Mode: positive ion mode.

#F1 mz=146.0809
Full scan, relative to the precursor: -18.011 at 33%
**>33%** 56.0495 [C3H6N+], 57.0336 [C3H5O+], 82.0651 [C5H8N+], 100.0758 [C5H10NO+], 102.0544 [C4H8NO2+], 146.0809 [C6H12NO3+ (precursor)]
Assignment: C6H12NO3+; most likely C6H11NO3 as [M+H]+. No structure assigned. Retention time: 559 s. Energy setting: 50.

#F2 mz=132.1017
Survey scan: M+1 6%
**>33%** 86.0963 [C5H12N+]
**8-33%** 44.0494 [C2H6N+], 57.0334 [C3H5O+], 68.0493 [C4H6N+], 86.0600 [C4H8NO+]
**<8%** 41.0385, 43.0541, 56.0494 [C3H6N+], 58.0288 [C2H4NO+], 69.0334, 69.0699 [C5H9+], 84.0444 [C4H6NO+], 114.0553, 132.1024 [C6H14NO2+ (precursor)]
Assignment: Ion formula C6H14NO2+; adduct and structure open. Likely class: Carboxylic acids and derivatives. Retention time: 558 s. Energy setting: 50.

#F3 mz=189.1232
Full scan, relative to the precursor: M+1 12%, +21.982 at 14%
**>33%** 44.0494 [C2H6N+], 72.0807 [C4H10N+], 86.0599 [C4H8NO+], 86.0963 [C5H12N+]
**8-33%** 140.9118
Assignment: Ion formula C8H17N2O3+; adduct and structure open. Likely class: Carboxylic acids and derivatives. Retention time: 559 s. Energy setting: 50.

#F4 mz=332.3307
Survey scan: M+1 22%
**>33%** 58.0651 [C3H8N+], 91.0541 [C7H7+], 332.3311 [C23H42N+ (precursor)]
**8-33%** 72.0808 [C4H10N+], 86.0963 [C5H12N+], 240.2682 [C16H34N+]
**<8%** 84.0437, 84.0807 [C5H10N+]
Assignment: Ion formula C23H42N+; adduct and structure open. Likely class: Benzene and substituted derivatives. Retention time: 558 s. Energy setting: 50.

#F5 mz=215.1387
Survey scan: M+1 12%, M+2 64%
**>33%** 70.0650 [C4H8N+ pyrrolinium (proline/pyrrolidine immonium)]
**<8%** 72.0806 [C4H10N+ valine immonium], 84.0808 [C5H10N+], 86.0964 [C5H12N+], 116.0710 [C5H10NO2+ (*NC(C(=O)O)C(C)C)], 199.1078, 215.1396 [C10H19N2O3+ (precursor)]
Assignment: H-Pro-Val-OH, C10H18N2O3, [M+H]+, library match (level 2). SMILES CC(C)C(NC(=O)C1CCCN1)C(=O)O. (Organic acids and derivatives / Carboxylic acids and derivatives). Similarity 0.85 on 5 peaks. Retention time: 558 s. Energy setting: 50.

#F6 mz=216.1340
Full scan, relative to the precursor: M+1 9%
**>33%** 84.0806 [C5H10N+], 85.0395 [C3H5N2O+], 115.0501 [C4H7N2O2+], 199.1075 [C9H15N2O3+]
**8-33%** 60.0443 [C2H6NO+], 70.0287 [C3H4NO+], 112.0755 [C6H10NO+], 126.0911 [C7H12NO+], 143.0450 [C5H7N2O3+], 169.0970 [C8H13N2O2+], 171.1129 [C8H15N2O2+], 181.0976 [C9H13N2O2+], 216.1341 [C9H18N3O3+ (precursor)]
**<8%** 113.0344 [C4H5N2O2+]
Assignment: Ion formula C9H18N3O3+; adduct and structure open. Likely class: Carboxylic acids and derivatives. Retention time: 558 s. Energy setting: 50.

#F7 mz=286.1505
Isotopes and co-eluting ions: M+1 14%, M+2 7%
**>33%** 70.0650 [C4H8N+], 84.0442 [C4H6NO+], 139.0499 [C6H7N2O2+], 181.0970 [C9H13N2O2+], 209.0917 [C10H13N2O3+], 227.1024 [C10H15N2O4+], 286.1506 [C11H20N5O4+ (precursor)]
**8-33%** 98.0600 [C5H8NO+], 136.0756 [C8H10NO+], 138.0914 [C8H12NO+], 208.1084 [C10H14N3O2+], 269.1230
**<8%** 199.1078 [C9H15N2O3+], 251.1148
Assignment: C11H20N5O4+; most likely C11H19N5O4 as [M+H]+. No structure assigned. Likely class: Carboxylic acids and derivatives. Retention time: 558 s. Energy setting: 50.
Ranked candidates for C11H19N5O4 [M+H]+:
  cyclo(L-arginyl-glutamyl), N=C(N)NCCCC1NC(=O)C(CCC(=O)O)NC1=O: 0.48
  something else: 0.52

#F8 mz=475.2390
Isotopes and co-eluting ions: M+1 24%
**>33%** 72.0807 [C4H10N+], 84.0445 [C4H6NO+], 86.0963 [C5H12N+]
**8-33%** 55.0542 [C4H7+], 102.0552 [C4H8NO2+], 217.0817 [C8H13N2O5+], 249.2080 [C14H25N4+], 438.9970
Assignment: C20H35N4O9+; most likely C20H34N4O9 as [M+H]+. No structure assigned. Likely class: Polypeptides. Retention time: 558 s. Energy setting: 50.

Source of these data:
Organism or sample type: Escherichia coli
MS platform: Thermo Orbitrap Exploris 240
Time: 0 h
Material: culture supernatant
Strain: clinical isolate
Dose: 4x MIC
Study: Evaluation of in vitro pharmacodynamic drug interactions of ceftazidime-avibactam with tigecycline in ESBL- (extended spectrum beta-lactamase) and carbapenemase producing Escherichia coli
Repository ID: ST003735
